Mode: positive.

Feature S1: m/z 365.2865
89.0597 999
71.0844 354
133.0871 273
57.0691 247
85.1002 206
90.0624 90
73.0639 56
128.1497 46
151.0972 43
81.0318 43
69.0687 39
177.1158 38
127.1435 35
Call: Likely formula C19H40O6 ([M+H]+, ion C19H41O6+). It comes off at 135 s.
Chance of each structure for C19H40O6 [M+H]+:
- 3,6,9,12,15-Pentaoxatetracosan-1-ol, CCCCCCCCCOCCOCCOCCOCCOCCO (0.30)
- CC(C)CCCCCCOCCOCCOCCOCCOCCO (0.12)
- CCCCCC(C)CCOCCOCCOCCOCCOCCO (0.04)
- CCC(C)CCCCCOCCOCCOCCOCCOCCO (0.04)
- not listed (0.50)
Peaks:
- m/z 151.0972 C6H15O4+
- m/z 133.0871 C6H13O3+
- m/z 89.0597 C4H9O2+
- m/z 85.1002 C6H13+
- m/z 81.0318 C5H5O+
- m/z 73.0639 C4H9O+
- m/z 71.0844 C5H11+
- m/z 57.0691 C4H9+

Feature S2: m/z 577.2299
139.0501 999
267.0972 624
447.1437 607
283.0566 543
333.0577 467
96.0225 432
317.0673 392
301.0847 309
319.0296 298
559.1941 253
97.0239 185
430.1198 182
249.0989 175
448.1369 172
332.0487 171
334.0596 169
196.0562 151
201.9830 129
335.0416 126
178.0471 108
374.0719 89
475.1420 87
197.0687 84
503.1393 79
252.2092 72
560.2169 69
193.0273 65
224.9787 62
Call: Formula only (level 4): C33H34F2N2O3S, [M+H]+. It comes off at 65 s.
Peaks:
- m/z 448.1369 C26H23FNO3S+
- m/z 430.1198 C26H18F2NO3+
- m/z 333.0577 C20H13O3S+
- m/z 252.2092 C16H27FN+
- m/z 197.0687 C12H9N2O+
- m/z 178.0471 C10H6F2N+
- m/z 96.0225 C5H3FN+

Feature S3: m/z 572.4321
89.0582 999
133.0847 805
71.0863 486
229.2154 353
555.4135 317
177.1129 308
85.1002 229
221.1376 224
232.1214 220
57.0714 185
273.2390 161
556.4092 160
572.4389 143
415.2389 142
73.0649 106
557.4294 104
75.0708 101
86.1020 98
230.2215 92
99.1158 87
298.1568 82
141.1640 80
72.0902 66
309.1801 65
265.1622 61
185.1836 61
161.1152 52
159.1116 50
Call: Level 3: related to the [M+NH4]+ ion of Polidocanol, CCCCCCCCCCCCOCCOCCOCCOCCOCCOCCOCCOCCOCCO, with -C2H4 (-28.0313 Da). Formula C28H58O10, [M+NH4]+. Treat the relationship as a lead only. It comes off at 140 s.
Peaks:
- m/z 572.4389 C28H62NO10+ precursor
- m/z 273.2390 C16H33O3+
- m/z 265.1622 C12H25O6+
- m/z 229.2154 C14H29O2+
- m/z 221.1376 C10H21O5+
- m/z 177.1129 C8H17O4+
- m/z 161.1152 C8H17O3+
- m/z 141.1640 C10H21+
- m/z 133.0847 C6H13O3+
- m/z 99.1158 C7H15+
- m/z 89.0582 C4H9O2+
- m/z 85.1002 C6H13+
- m/z 73.0649 C4H9O+
- m/z 71.0863 C5H11+

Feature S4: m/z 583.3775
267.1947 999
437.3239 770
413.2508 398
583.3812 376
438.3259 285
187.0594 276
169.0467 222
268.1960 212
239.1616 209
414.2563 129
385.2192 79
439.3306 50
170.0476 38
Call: Likely formula C30H56O9 ([M+Na]+, ion C30H56NaO9+). It comes off at 166 s.
Chance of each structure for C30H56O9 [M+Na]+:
- CCCCCCCCCCCC(CC(=O)OC(CCCCCCC)CC(=O)O)OC1OC(C)C(O)C(O)C1O (0.14)
- CCCCCCCCCC(CC(=O)O)OC(=O)CC(CCCCCCCCC)OC1OC(C)C(O)C(O)C1O (0.13)
- CCCCCCCCCCCC(CC(=O)O)OC(=O)CC(CCCCCCC)OC1OC(C)C(O)C(O)C1O (in silico) (0.03)
- not listed (0.70)
Peaks:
- m/z 583.3812 C30H56NaO9+ precursor
- m/z 187.0594 C8H11O5+
- m/z 169.0467 C6H10NaO4+

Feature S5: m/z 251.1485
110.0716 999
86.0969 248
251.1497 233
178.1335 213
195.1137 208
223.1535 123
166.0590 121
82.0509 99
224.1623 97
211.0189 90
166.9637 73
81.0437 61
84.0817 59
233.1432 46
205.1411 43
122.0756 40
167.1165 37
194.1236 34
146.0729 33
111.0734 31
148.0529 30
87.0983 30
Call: Tentative composition C12H19N4O2+. Likely class: Carboxylic acids and derivatives. It comes off at 28 s.
Peaks:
- m/z 251.1497 C12H19N4O2+ precursor
- m/z 223.1535 C11H19N4O+ (CO lost)
- m/z 195.1137 C10H15N2O2+ (C2H4N2 lost)
- m/z 178.1335 C10H16N3+ (C2H3NO2 lost)
- m/z 166.0590 C7H8N3O2+ (C5H11N lost)
- m/z 110.0716 C5H8N3+
- m/z 86.0969 C5H12N+
- m/z 84.0817 C5H10N+
- m/z 81.0437 C4H5N2+

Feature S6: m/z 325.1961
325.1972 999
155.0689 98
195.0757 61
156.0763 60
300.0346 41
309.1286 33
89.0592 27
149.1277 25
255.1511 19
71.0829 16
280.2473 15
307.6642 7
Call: Unknown. It comes off at 133 s.

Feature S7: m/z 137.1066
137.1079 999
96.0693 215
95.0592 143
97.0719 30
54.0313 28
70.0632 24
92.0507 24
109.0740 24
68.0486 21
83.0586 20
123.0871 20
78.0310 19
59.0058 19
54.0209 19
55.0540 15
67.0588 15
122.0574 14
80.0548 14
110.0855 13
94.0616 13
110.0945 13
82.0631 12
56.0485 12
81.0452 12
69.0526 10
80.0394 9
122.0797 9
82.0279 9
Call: Likely formula C8H12N2 ([M+H]+, ion C8H13N2+). It comes off at 30 s.
Peaks:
- m/z 137.1079 C8H13N2+ precursor
- m/z 110.0945 C7H12N+ (HCN lost)
- m/z 109.0740 C6H9N2+ (C2H4 lost)
- m/z 95.0592 C5H7N2+ (C3H6 lost)
- m/z 92.0507 C6H6N+ (C2H7N lost)
- m/z 83.0586 C4H7N2+ (C4H6 lost)
- m/z 81.0452 C4H5N2+ (C4H8 lost)
- m/z 68.0486 C4H6N+ (C4H7N lost)
- m/z 56.0485 C3H6N+ (C5H7N lost)
- m/z 55.0540 C4H7+ (C4H6N2 lost)

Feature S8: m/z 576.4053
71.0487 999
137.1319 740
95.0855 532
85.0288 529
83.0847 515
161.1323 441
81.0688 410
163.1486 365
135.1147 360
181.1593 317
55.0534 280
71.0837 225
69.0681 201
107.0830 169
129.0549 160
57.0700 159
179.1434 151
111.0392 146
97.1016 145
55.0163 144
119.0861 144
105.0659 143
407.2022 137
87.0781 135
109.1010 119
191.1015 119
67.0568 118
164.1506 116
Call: Likely formula C30H54O9 ([M+NH4]+, ion C30H58NO9+). It comes off at 162 s.
Peaks:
- m/z 181.1593 C12H21O+
- m/z 179.1434 C12H19O+
- m/z 163.1486 C12H19+
- m/z 161.1323 C12H17+
- m/z 137.1319 C10H17+
- m/z 129.0549 C6H9O3+
- m/z 119.0861 C9H11+
- m/z 109.1010 C8H13+
- m/z 97.1016 C7H13+
- m/z 95.0855 C7H11+
- m/z 85.0288 C4H5O2+
- m/z 83.0847 C6H11+
- m/z 81.0688 C6H9+
- m/z 71.0837 C5H11+
- m/z 71.0487 C4H7O+
- m/z 69.0681 C5H9+
- m/z 57.0700 C4H9+
- m/z 55.0534 C4H7+
- m/z 55.0163 C3H3O+

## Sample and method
Organism: Antarctic bacteria
Acquired on: Agilent QTOF
Sample metadata: medium: M1; treatment: sodium nitroprusside (SNP)
Dataset: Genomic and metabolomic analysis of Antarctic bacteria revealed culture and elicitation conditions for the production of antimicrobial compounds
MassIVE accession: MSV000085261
